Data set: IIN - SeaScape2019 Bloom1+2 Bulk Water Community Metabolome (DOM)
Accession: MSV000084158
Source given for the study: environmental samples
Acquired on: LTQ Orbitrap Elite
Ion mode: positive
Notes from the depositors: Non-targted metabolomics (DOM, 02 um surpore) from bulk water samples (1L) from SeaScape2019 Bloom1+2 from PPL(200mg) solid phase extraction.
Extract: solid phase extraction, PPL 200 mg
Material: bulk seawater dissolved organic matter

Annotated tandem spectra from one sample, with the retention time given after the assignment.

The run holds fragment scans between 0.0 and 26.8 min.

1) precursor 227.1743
strong (>30%): 227.175 [C12H23N2O2+ (precursor)]
medium (5-30%): 100.112 [C6H14N+] 209.164 [C12H21N2O+ (H2O lost)]
weak (<5%): 83.085 96.080 [C6H10N+] 109.101 114.091 [C6H12NO+] 149.023 185.095 199.112
Result: Ion formula C12H23N2O2+; adduct and structure open. Eluted at 0.1 min.

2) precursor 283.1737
strong (>30%): 89.059 [C4H9O2+] 133.086 [C6H13O3+]
medium (5-30%): 107.070 177.112 [C8H17O4+] 265.088 265.119 265.153
weak (<5%): 151.096 [C6H15O4+] 237.124 239.148 [C10H23O6+ (C2H4O lost)]
Result: Level 3: C12H26O7 | [M+H]+ | Hexaethylene glycol or isomer | C(COCCO)OCCOCCOCCOCCO. Eluted at 2.4 min.

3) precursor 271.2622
strong (>30%): 271.263 [C17H35O2+ (precursor)]
medium (5-30%): 71.085 [C5H11+] 83.086 [C6H11+] 85.101 [C6H13+] 103.075 [C5H11O2+] 117.091 [C6H13O2+] 121.028
weak (<5%): 131.107 [C7H15O2+] 135.117 [C10H15+] 243.139
Result: Likely formula C17H34O2 ([M+H]+, ion C17H35O2+). Eluted at 0.4 min.

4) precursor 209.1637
strong (>30%): 209.164 [C12H21N2O+ (precursor)]
medium (5-30%): 100.112 [C6H14N+] 139.086 [C7H11N2O+ (C5H10 lost)]
weak (<5%): 83.085 [C6H11+] 96.080 [C6H10N+] 127.086 [C6H11N2O+ (C6H10 lost)] 128.070 163.075 191.083 192.101
Result: Ion formula C12H21N2O+; adduct and structure open. Eluted at 3.1 min.

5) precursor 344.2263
strong (>30%): 89.059 [C4H9O2+] 133.086 [C6H13O3+]
medium (5-30%): 177.112 [C8H17O4+] 231.169 263.090 281.101 308.113 309.095 326.121 327.199
Result: [M+NH4]+ of C14H30O8: heptaethylene glycol, OCCOCCOCCOCCOCCOCCOCCO. Eluted at 2.9 min.
Candidates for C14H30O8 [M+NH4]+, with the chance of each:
- heptaethylene glycol, OCCOCCOCCOCCOCCOCCOCCO (1.00)
- other (0.00)

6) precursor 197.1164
strong (>30%): 179.106 [C11H15O2+ (H2O lost)] 197.117 [C11H17O3+ (precursor)]
medium (5-30%): 107.085 [C8H11+ (C3H6O3 lost)] 133.101 [C10H13+ (CH2O2 + H2O lost)] 135.117 [C10H15+ (CH2O3 lost)] 137.060 [C8H9O2+ (C3H8O lost)] 138.066 151.112 [C10H15O+ (CH2O2 lost)] 161.096 [C11H13O+ (2 H2O lost)] 169.086
Result: Level 3: C11H16O3 | [M+H]+ | Loliolide or isomer | CC1(C)CC(O)CC2(C)OC(=O)C=C12. (Organoheterocyclic compounds / Benzofurans). Eluted at 0.6 min.

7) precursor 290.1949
strong (>30%): 119.085 [C9H11+] 137.096 [C9H13O+] 207.138 [C13H19O2+ (CH9NO3 lost)] 225.148 [C13H21O3+ (CH7NO2 lost)] 254.175 [C14H24NO3+ (2 H2O lost)] 272.185 [C14H26NO4+ (H2O lost)]
medium (5-30%): 85.064 [C5H9O+] 127.075 [C7H11O2+] 161.132 [C12H17+] 243.159 [C13H23O4+ (CH5NO lost)]
Result: Ion formula C14H28NO5+; adduct and structure open. Eluted at 1.4 min.
